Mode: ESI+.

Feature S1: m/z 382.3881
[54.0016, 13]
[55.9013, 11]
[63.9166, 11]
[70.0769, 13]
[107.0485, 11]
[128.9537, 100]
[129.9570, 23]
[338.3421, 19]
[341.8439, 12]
No confident match or formula. RT 0.9 min. Collision energy 35.

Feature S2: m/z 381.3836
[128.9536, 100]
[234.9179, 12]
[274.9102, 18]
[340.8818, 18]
Unknown. RT 0.8 min. Collision energy 35.

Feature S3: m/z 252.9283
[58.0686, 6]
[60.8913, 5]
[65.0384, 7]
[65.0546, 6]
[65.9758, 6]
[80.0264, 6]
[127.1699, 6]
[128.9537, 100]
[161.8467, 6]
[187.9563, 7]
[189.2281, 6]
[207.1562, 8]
Unassigned. RT 1.0 min. Collision energy 35.

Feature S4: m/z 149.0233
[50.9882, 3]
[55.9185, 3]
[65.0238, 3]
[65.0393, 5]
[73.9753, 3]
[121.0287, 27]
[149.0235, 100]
Ion formula C8H5O3+; adduct and structure open. May be an in-source fragment. Estimated probability 0.99. RT 1.0 min. Collision energy 35.
Peaks: 149.0235: C8H5O3+ (precursor) | 121.0287: C7H5O2+ (loss of CO) | 65.0393: C5H5+ (loss of C3O3)

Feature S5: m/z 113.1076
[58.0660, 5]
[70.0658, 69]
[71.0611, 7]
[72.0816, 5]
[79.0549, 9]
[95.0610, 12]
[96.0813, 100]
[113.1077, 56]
Ion C6H13N2+, likely [M+H]+ of C6H12N2; structure open. Estimated probability 0.95. RT 0.9 min. Collision energy 35.
Peaks: 113.1077: C6H13N2+ (precursor) | 96.0813: C6H10N+ (loss of NH3) | 72.0816: C4H10N+ (loss of C2H3N) | 71.0611: C3H7N2+ (loss of C3H6) | 70.0658: C4H8N+ (loss of C2H5N) | 58.0660: C3H8N+ (loss of C3H5N)

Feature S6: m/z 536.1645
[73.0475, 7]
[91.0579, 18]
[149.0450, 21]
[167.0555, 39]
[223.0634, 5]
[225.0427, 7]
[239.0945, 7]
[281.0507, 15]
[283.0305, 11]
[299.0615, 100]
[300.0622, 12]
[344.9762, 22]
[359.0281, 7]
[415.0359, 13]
Not annotated. RT 0.8 min. Collision energy 35.

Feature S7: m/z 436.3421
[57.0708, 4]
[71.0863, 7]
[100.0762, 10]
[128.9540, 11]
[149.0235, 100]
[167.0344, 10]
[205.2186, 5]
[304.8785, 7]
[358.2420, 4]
Ion C26H46NO4+, likely [M+NH4]+ of C26H42O4; structure open. Likely class: Benzene and substituted derivatives. Estimated probability 0.91. RT 1.0 min. Collision energy 35.
Peaks: 167.0344: C8H7O4+ | 149.0235: C8H5O3+ | 71.0863: C5H11+ | 57.0708: C4H9+
Chance of each structure for C26H42O4 [M+NH4]+: 11% Dinonyl phthalate, CCCCCCCCCOC(=O)c1ccccc1C(=O)OCCCCCCCCC | 5% Octyl decyl phthalate, CCCCCCCCCCOC(=O)c1ccccc1C(=O)OCCCCCCCC | 4% 1-O-heptyl 2-O-undecyl benzene-1,2-dicarboxylate, CCCCCCCCCCCOC(=O)c1ccccc1C(=O)OCCCCCCC | 3% bis(2-ethylheptyl) benzene-1,2-dicarboxylate, CCCCCC(CC)COC(=O)c1ccccc1C(=O)OCC(CC)CCCCC | 77% other

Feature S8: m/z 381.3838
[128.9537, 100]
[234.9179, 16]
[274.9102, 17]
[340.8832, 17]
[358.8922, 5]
Unknown. RT 1.0 min. Collision energy 35.

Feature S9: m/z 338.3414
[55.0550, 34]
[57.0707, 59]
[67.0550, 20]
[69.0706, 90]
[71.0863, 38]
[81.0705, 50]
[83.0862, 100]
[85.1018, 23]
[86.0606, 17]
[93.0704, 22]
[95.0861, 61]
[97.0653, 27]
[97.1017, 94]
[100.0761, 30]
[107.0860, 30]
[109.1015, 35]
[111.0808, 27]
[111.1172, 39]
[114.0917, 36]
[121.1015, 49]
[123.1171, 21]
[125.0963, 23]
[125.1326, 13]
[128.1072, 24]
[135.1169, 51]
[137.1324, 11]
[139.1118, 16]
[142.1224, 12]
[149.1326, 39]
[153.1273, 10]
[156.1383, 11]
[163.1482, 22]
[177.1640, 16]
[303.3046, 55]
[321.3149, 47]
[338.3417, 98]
Ion formula C22H44NO+; adduct and structure open. Likely class: Fatty Acyls. Estimated probability 1.00. RT 1.0 min. Collision energy 35.
Peaks: 338.3417: C22H44NO+ (precursor) | 303.3046: C22H39+ (loss of H2O + NH3) | 177.1640: C13H21+ (loss of C9H23NO) | 163.1482: C12H19+ (loss of C10H25NO) | 156.1383: C9H18NO+ (loss of C13H26) | 153.1273: C10H17O+ (loss of C12H27N) | 149.1326: C11H17+ (loss of C11H27NO) | 142.1224: C8H16NO+ (loss of C14H28) | 139.1118: C9H15O+ (loss of C13H29N) | 137.1324: C10H17+ | 135.1169: C10H15+ | 128.1072: C7H14NO+ | 125.1326: C9H17+ | 125.0963: C8H13O+ | 123.1171: C9H15+ | 121.1015: C9H13+ | 114.0917: C6H12NO+ | 111.1172: C8H15+ | 111.0808: C7H11O+ | 109.1015: C8H13+ | 107.0860: C8H11+ | 100.0761: C5H10NO+ | 97.1017: C7H13+ | 97.0653: C6H9O+ | 95.0861: C7H11+ | 93.0704: C7H9+ | 86.0606: C4H8NO+ | 85.1018: C6H13+ | 83.0862: C6H11+ | 81.0705: C6H9+ | 71.0863: C5H11+ | 69.0706: C5H9+ | 67.0550: C5H7+ | 57.0707: C4H9+ | 55.0550: C4H7+

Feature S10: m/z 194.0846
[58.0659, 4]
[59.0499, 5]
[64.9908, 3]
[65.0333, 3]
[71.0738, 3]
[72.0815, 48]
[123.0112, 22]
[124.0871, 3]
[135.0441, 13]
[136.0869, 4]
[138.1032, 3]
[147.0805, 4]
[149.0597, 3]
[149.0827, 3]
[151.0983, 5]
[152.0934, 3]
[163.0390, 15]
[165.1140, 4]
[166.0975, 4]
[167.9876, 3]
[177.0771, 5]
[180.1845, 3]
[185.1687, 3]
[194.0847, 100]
Ion formula C7H16NO3S+; adduct and structure open. This ion alone may not settle the call. Estimated probability 0.98. RT 0.9 min. Collision energy 35.
Peaks: 194.0847: C7H16NO3S+ (precursor) | 123.0112: C3H7O3S+ (loss of C4H9N) | 72.0815: C4H10N+ (loss of C3H6O3S) | 59.0499: C3H7O+ (loss of C4H9NO2S) | 58.0659: C3H8N+ (loss of C4H8O3S)

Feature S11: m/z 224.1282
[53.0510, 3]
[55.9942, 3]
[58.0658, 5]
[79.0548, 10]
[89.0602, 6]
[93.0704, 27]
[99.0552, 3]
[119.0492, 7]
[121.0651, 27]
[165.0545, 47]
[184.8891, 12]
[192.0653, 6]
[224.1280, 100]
Ion formula C12H18NO3+; adduct and structure open. Estimated probability 1.00. RT 0.9 min. Collision energy 35.
Peaks: 224.1280: C12H18NO3+ (precursor) | 165.0545: C9H9O3+ (loss of C3H9N) | 121.0651: C8H9O+ (loss of C4H9NO2) | 119.0492: C8H7O+ (loss of C4H11NO2) | 93.0704: C7H9+ (loss of C5H9NO3) | 79.0548: C6H7+ (loss of C6H11NO3) | 58.0658: C3H8N+ (loss of C9H10O3)

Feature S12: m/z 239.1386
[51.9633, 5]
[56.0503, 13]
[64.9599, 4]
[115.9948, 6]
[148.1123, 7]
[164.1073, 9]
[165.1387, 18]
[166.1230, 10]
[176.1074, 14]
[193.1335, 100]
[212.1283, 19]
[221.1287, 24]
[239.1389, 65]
Ion formula C12H19N2O3+; adduct and structure open. Likely class: Carboxylic acids and derivatives. Estimated probability 0.98. RT 0.9 min. Collision energy 35.
Peaks: 239.1389: C12H19N2O3+ (precursor) | 221.1287: C12H17N2O2+ (loss of H2O) | 212.1283: C11H18NO3+ (loss of HCN) | 193.1335: C11H17N2O+ (loss of CH2O2) | 176.1074: C11H14NO+ (loss of CH5NO2) | 166.1230: C10H16NO+ (loss of C2H3NO2) | 165.1387: C10H17N2+ (loss of C2H2O3) | 164.1073: C10H14NO+ (loss of C2H5NO2) | 148.1123: C10H14N+ (loss of C2H5NO3) | 56.0503: C3H6N+ (loss of C9H13NO3)

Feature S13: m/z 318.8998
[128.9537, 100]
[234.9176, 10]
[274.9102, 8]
Unassigned. RT 0.9 min. Collision energy 35.

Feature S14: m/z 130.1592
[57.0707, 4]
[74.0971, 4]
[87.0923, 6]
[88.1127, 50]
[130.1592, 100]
Ion formula C8H20N+; adduct and structure open. Likely class: Organonitrogen compounds. Estimated probability 1.00. RT 1.0 min. Collision energy 35.
Peaks: 130.1592: C8H20N+ (precursor) | 88.1127: C5H14N+ (loss of C3H6) | 74.0971: C4H12N+ (loss of C4H8) | 57.0707: C4H9+ (loss of C4H11N)

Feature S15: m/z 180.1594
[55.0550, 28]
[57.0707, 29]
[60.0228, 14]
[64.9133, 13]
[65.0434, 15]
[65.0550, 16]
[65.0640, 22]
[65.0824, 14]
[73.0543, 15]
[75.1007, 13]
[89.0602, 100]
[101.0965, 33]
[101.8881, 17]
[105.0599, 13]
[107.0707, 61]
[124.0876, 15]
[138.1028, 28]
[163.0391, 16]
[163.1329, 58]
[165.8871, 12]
Ion formula C8H22NO3+; adduct and structure open. Estimated probability 0.94. RT 0.8 min. Collision energy 35.
Peaks: 163.1329: C8H19O3+ (loss of NH3) | 107.0707: C4H11O3+ (loss of C4H11N) | 101.0965: C6H13O+ (loss of C2H9NO2) | 89.0602: C4H9O2+ (loss of C4H13NO) | 57.0707: C4H9+ (loss of C4H13NO3) | 55.0550: C4H7+ (loss of C4H15NO3)

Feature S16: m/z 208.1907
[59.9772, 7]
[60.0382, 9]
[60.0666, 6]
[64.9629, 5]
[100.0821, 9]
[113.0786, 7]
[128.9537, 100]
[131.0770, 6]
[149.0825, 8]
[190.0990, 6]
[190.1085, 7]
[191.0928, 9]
Not annotated. RT 0.9 min. Collision energy 35.

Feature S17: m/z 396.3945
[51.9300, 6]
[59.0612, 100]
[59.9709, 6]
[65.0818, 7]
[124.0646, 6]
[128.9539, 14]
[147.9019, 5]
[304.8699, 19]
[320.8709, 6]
Ion formula C24H50N3O+; adduct and structure open. This ion alone may not settle the call. Estimated probability 0.92. RT 1.0 min. Collision energy 35.
Peaks: 59.0612: C2H7N2+

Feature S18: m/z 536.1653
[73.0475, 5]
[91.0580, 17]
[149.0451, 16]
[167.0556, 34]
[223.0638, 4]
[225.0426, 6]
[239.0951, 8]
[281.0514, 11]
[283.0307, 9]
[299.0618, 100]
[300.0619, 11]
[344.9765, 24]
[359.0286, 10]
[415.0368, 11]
Not annotated. RT 1.0 min. Collision energy 35.

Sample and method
Source: Bacteroides thetaiotaomicron
Instrument: Thermo Q-Exactive HF
Treatment: 13C-labelled inulin tracer
Time: 24 h
Material: microbial cells
Method: HILIC-HRMS
Strain: ATCC 29148
Sample metadata: sample source: Bacteroides thetaiotaomicron cells
Project: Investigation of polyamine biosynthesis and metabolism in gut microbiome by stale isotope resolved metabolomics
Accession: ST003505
